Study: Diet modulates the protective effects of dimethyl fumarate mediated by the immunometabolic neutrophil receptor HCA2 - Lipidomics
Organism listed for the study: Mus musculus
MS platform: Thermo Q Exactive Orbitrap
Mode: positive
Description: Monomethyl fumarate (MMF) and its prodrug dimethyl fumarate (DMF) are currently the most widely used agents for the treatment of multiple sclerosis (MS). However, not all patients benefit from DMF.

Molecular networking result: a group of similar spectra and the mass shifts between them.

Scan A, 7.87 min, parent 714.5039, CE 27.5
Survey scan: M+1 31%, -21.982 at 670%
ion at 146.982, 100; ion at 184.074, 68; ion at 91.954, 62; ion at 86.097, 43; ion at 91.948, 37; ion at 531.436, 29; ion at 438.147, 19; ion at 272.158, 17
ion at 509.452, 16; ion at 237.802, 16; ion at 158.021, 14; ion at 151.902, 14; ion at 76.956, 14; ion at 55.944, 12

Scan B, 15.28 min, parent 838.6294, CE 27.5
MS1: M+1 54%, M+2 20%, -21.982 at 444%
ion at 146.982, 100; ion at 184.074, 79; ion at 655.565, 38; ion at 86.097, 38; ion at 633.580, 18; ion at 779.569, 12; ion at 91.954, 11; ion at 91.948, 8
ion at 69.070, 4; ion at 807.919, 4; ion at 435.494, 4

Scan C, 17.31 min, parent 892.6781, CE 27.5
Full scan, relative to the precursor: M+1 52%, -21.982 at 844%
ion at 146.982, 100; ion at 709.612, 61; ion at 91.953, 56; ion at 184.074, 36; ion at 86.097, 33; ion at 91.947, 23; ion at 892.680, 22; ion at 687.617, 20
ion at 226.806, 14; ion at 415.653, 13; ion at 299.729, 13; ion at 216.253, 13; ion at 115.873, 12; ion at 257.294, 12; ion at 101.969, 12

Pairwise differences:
C vs B: delta m/z 54.049, +C4H6
B vs A: delta m/z 124.126, +C9H16

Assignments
B: [M+Na]+ of PC 38:1, C46H90NO8P. This ion alone may not settle the call.
C: [M+Na]+ of PC 42:2, C50H96NO8P. This ion alone may not settle the call.
A: [M+Na]+ of PC 29:0, C37H74NO8P. This ion alone may not settle the call.
